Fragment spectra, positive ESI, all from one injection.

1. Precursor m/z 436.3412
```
	149.023: 100 [C8H5O3+]
	167.034: 23 [C8H7O4+]
	71.086: 13 [C5H11+]
	57.070: 10 [C4H9+]
	390.828: 8
	248.900: 6
	265.258: 6
	380.158: 6
	400.904: 6
	409.374: 5
	58.012: 4
```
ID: Ion C26H46NO4+, likely [M+NH4]+ of C26H42O4; structure open. (p = 0.91). Retention 0.2 min.
Possible structures for C26H42O4 [M+NH4]+ (probability): Dinonyl phthalate, CCCCCCCCCOC(=O)c1ccccc1C(=O)OCCCCCCCCC (0.11); Octyl decyl phthalate, CCCCCCCCCCOC(=O)c1ccccc1C(=O)OCCCCCCCC (0.05); 1-O-heptyl 2-O-undecyl benzene-1,2-dicarboxylate, CCCCCCCCCCCOC(=O)c1ccccc1C(=O)OCCCCCCC (0.04); bis(2-ethylheptyl) benzene-1,2-dicarboxylate, CCCCCC(CC)COC(=O)c1ccccc1C(=O)OCC(CC)CCCCC (0.03); none of these (0.77)

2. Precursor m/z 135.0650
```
	73.029: 100 [C3H5O2+]
	122.019: 25
	84.960: 16
	113.019: 13
	117.055: 5 [C5H9O3+]
	56.965: 5
	135.067: 4 [C5H11O4+ (precursor)]
	91.054: 4
	91.023: 4
	97.007: 4
	86.097: 4
	120.024: 4
	75.044: 4
	111.023: 4
	73.065: 3
	57.034: 3
	102.970: 3
	99.003: 3
```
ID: Ion C5H11O4+, likely [M+H]+ of C5H10O4; structure open. (p = 0.92). Retention 0.3 min.
Possible structures for C5H10O4 [M+H]+ (probability): 2,5-Anhydro-xylitol, OCC1OCC(O)C1O (0.08); 5-deoxy-ribofuranose, CC1OC(O)C(O)C1O (0.06); oxane-3,4,5-triol, OC1COCC(O)C1O (0.03); none of these (0.83)

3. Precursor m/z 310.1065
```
	310.107: 100 [C18H16NO4+ (precursor)]
	238.086: 32 [C15H12NO2+]
	282.076: 19 [C16H12NO4+]
	89.060: 7
	73.029: 6 [C3H5O2+]
	214.121: 4
	210.055: 3 [C13H8NO2+]
	133.086: 3
	239.089: 2
	283.079: 2
	87.044: 2 [C4H7O2+]
	213.114: 2
	214.100: 1
	124.087: 1
	190.915: 1
	177.112: 1
	210.091: 1
	206.040: 1
```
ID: Ion formula probably C18H16NO4+. This ion alone may not settle the call. (p = 0.65). Retention 1.8 min.

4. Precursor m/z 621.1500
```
	311.080: 100
	156.011: 22 [C6H6NO2S+]
	156.077: 21 [C6H10N3O2+]
	108.044: 8 [C6H6NO+]
	245.103: 8
	312.084: 3
	218.024: 3
	603.988: 2
	92.049: 2
	105.036: 2
```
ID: Ion formula C24H29N8O8S2+; adduct and structure open. (p = 0.98). Retention 2.7 min.

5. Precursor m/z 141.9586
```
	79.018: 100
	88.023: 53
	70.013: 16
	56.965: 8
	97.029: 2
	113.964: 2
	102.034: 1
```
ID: Unknown. Retention 3.8 min.

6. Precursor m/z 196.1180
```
	73.029: 100 [C3H5O2+]
	89.060: 93 [C4H9O2+]
	113.964: 75
	131.974: 36
	80.948: 23
	133.086: 19 [C6H13O3+]
	149.962: 16
	151.097: 16 [C6H15O4+]
	172.978: 11
	125.964: 9
	131.951: 9
	155.975: 8
	72.937: 8
	126.972: 7
	136.048: 7
	90.063: 7
	167.071: 6
	102.948: 4
```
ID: Ion C7H18NO5+, likely [M+NH4]+ of C7H14O5; structure open. (p = 0.91). Retention 4.3 min.
Possible structures for C7H14O5 [M+NH4]+ (probability): 2-[2-(2-hydroxyethoxy)ethoxy]ethyl formate, O=COCCOCCOCCO (0.47); 2-hydroxy-3-[2-(2-hydroxyethoxy)ethoxy]propanal, O=CC(O)COCCOCCO (0.03); none of these (0.50)

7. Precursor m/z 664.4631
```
	89.060: 100 [C4H9O2+]
	133.086: 71 [C6H13O3+]
	57.070: 54 [C4H9+]
	277.216: 43 [C18H29O2+]
	233.191: 36
	87.044: 24 [C4H7O2+]
	177.112: 20 [C8H17O4+]
	121.065: 19 [C8H9O+]
	165.091: 7 [C10H13O2+]
	147.080: 7 [C10H11O+]
	131.070: 6 [C6H11O3+]
	82.945: 5
	160.968: 5
	306.858: 4
	238.071: 4 [C11H12NO5+]
	277.902: 4
	189.037: 4
	519.208: 4
```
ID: Ion C34H66NO11+, likely [M+NH4]+ of C34H62O11; structure open. (p = 0.97). Retention 4.5 min.
Possible structures for C34H62O11 [M+NH4]+ (probability): Oxtoxynol-10, CC(C)(C)CC(C)(C)c1ccc(OCCOCCOCCOCCOCCOCCOCCOCCOCCOCCO)cc1 (0.48); CCCCCCCCc1ccc(OCCOCCOCCOCCOCCOCCOCCOCCOCCOCCO)cc1 (0.10); none of these (0.42)

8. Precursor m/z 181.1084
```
	164.082: 100 [C8H10N3O+]
	116.972: 57
	139.988: 53
	140.082: 35 [C6H10N3O+]
	139.098: 34 [C6H11N4+]
	136.087: 26 [C7H10N3+]
	181.109: 19 [C8H13N4O+ (precursor)]
	163.087: 17
	139.087: 14 [C7H11N2O+]
	164.039: 9
	121.076: 9 [C7H9N2+]
	141.066: 9
	138.102: 8 [C7H12N3+]
	126.066: 7 [C5H8N3O+]
	82.029: 6 [C4H4NO+]
	122.060: 6 [C7H8NO+]
	138.067: 6 [C6H8N3O+]
	136.076: 5
```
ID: Ion formula C8H13N4O+; adduct and structure open. (p = 0.95). Retention 6.1 min.

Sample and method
Acquired on: Q Exactive
Preparation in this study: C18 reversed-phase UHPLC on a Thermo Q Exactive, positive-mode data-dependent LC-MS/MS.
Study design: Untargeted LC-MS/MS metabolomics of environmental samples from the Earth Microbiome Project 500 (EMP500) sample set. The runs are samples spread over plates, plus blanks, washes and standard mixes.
This injection: method: C18 reversed-phase UHPLC, Q Exactive, positive mode; run type: standard; material: standard mix
Data set: EMP 500 Metabolomics
